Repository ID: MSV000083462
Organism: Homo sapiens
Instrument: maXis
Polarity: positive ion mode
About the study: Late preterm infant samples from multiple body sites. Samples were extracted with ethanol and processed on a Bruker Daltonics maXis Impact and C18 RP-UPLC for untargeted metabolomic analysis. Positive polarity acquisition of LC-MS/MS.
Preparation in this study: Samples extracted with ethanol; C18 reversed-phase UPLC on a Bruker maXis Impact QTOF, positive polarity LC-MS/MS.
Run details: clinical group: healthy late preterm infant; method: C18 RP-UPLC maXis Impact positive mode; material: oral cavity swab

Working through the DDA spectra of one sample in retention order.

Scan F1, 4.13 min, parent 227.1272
productMz 79.055; h 23; annotation C6H7+ (C6H12O4 lost) | productMz 81.070; h 21; annotation C6H9+ (C6H10O4 lost) | productMz 91.055; h 30; annotation C7H7+ (C5H12O4 lost) | productMz 93.071; h 41; annotation C7H9+ (C5H10O4 lost) | productMz 95.049; h 22; annotation C6H7O+ (C6H12O3 lost) | productMz 95.086; h 65; annotation C7H11+ (C5H8O4 lost) | productMz 105.034; h 100; annotation C7H5O+ (C5H14O3 lost) | productMz 107.050; h 23; annotation C7H7O+ (C5H12O3 lost) | productMz 107.085; h 44; annotation C8H11+ (C4H8O4 lost) | productMz 121.101; h 23; annotation C9H13+ (C3H6O4 lost) | productMz 135.117; h 41; annotation C10H15+ (C2H4O4 lost) | productMz 145.100; h 52 | productMz 149.059; h 70; annotation C9H9O2+ (C3H10O2 lost) | productMz 163.111; h 51; annotation C11H15O+ (CH2O2 + H2O lost)
Annotation: Ion C12H19O4+, likely [M+H]+ of C12H18O4; structure open. Estimated probability 0.93.

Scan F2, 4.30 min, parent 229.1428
productMz 81.072; h 15 | productMz 91.053; h 13; annotation C7H7+ (C5H14O4 lost) | productMz 95.049; h 18; annotation C6H7O+ (C6H14O3 lost) | productMz 97.064; h 11; annotation C6H9O+ (C6H12O3 lost) | productMz 105.034; h 100; annotation C7H5O+ (C5H16O3 lost) | productMz 105.071; h 17 | productMz 121.103; h 13 | productMz 123.117; h 14; annotation C9H15+ (C3H6O4 lost) | productMz 133.099; h 10 | productMz 147.117; h 28; annotation C11H15+ (CH6O4 lost) | productMz 149.059; h 63 | productMz 175.111; h 9 | productMz 197.010; h 10 | productMz 215.022; h 9
Annotation: The ion is C12H21O4+. Another ion of the same compound would help confirm this. Estimated probability 0.96.

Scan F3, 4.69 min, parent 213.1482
productMz 67.057; h 9 | productMz 77.039; h 9; annotation C6H5+ (C6H16O3 lost) | productMz 79.056; h 10 | productMz 81.070; h 30; annotation C6H9+ (C6H12O3 lost) | productMz 91.056; h 12 | productMz 93.071; h 14; annotation C7H9+ (C5H12O3 lost) | productMz 95.049; h 24; annotation C6H7O+ (C6H14O2 lost) | productMz 95.086; h 11; annotation C7H11+ (C5H10O3 lost) | productMz 105.034; h 100; annotation C7H5O+ (C5H16O2 lost) | productMz 106.037; h 8 | productMz 107.088; h 9 | productMz 131.084; h 11 | productMz 133.101; h 9; annotation C10H13+ (C2H8O3 lost) | productMz 149.060; h 49
Annotation: The ion is C12H21O3+. Another ion of the same compound would help confirm this. Estimated probability 0.97.

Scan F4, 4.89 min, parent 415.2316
productMz 83.086; h 18; annotation C6H11+ | productMz 97.101; h 60; annotation C7H13+ | productMz 107.085; h 23; annotation C8H11+ | productMz 125.096; h 100; annotation C8H13O+ | productMz 126.099; h 8 | productMz 135.081; h 10; annotation C9H11O+ | productMz 143.106; h 8; annotation C8H15O2+ | productMz 153.090; h 13 | productMz 171.102; h 32; annotation C9H15O3+ | productMz 189.112; h 43; annotation C9H17O4+ | productMz 227.127; h 55; annotation C12H19O4+ (C9H16O4 lost) | productMz 228.131; h 6 | productMz 245.070; h 5 | productMz 415.231; h 26; annotation C21H35O8+ (precursor)
Annotation: The ion is C21H35O8+. Estimated probability 0.94.

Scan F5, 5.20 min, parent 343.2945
productMz 105.033; h 24; annotation C7H5O+ | productMz 106.037; h 3 | productMz 109.101; h 2 | productMz 163.075; h 24; annotation C10H11O2+ (C9H28N2O lost) | productMz 164.078; h 3 | productMz 183.174; h 5; annotation C12H23O+ (C7H16N2O2 lost) | productMz 240.231; h 100; annotation C15H30NO+ (C4H9NO2 lost) | productMz 241.234; h 14
Annotation: The ion is C19H39N2O3+. Estimated probability 1.00.

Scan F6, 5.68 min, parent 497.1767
productMz 125.095; h 1 | productMz 157.085; h 1 | productMz 233.078; h 34; annotation C11H14NaO4+ | productMz 234.080; h 4 | productMz 245.070; h 1 | productMz 261.107; h 2 | productMz 291.194; h 1 | productMz 381.093; h 36; annotation C19H18NaO7+ (C6H12O2 lost) | productMz 382.096; h 7 | productMz 383.100; h 1 | productMz 495.292; h 1 | productMz 497.177; h 100; annotation C25H30NaO9+ (precursor)
Annotation: Ion C25H30NaO9+, likely [M+Na]+ of C25H30O9; structure open. Estimated probability 0.92.

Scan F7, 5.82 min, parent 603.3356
productMz 125.096; h 31; annotation C8H13O+ | productMz 153.091; h 13; annotation C9H13O2+ | productMz 171.101; h 26; annotation C9H15O3+ | productMz 189.112; h 45; annotation C9H17O4+ | productMz 227.127; h 100; annotation C12H19O4+ | productMz 228.130; h 15 | productMz 245.137; h 9 | productMz 379.210; h 10; annotation C21H31O6+ | productMz 397.221; h 60; annotation C21H33O7+ | productMz 398.225; h 15 | productMz 415.232; h 65; annotation C21H35O8+ (C9H16O4 lost) | productMz 416.235; h 15 | productMz 567.315; h 13; annotation C30H47O10+ (2 H2O lost) | productMz 585.326; h 16; annotation C30H49O11+ (H2O lost)
Annotation: Best ion formula, uncertain: C30H51O12+.

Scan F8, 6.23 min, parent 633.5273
productMz 97.101; h 12; annotation C7H13+ | productMz 109.101; h 11; annotation C8H13+ | productMz 141.127; h 15; annotation C9H17O+ | productMz 149.058; h 17 | productMz 155.142; h 22; annotation C10H19O+ | productMz 245.224; h 25 | productMz 253.252; h 16; annotation C17H33O+ | productMz 263.236; h 36; annotation C18H31O+ | productMz 279.230; h 35 | productMz 281.247; h 73; annotation C18H33O2+ | productMz 282.249; h 16 | productMz 297.240; h 15 | productMz 299.257; h 100; annotation C18H35O3+ | productMz 300.260; h 22
Annotation: The ion is C36H73O8+. Estimated probability 0.99.
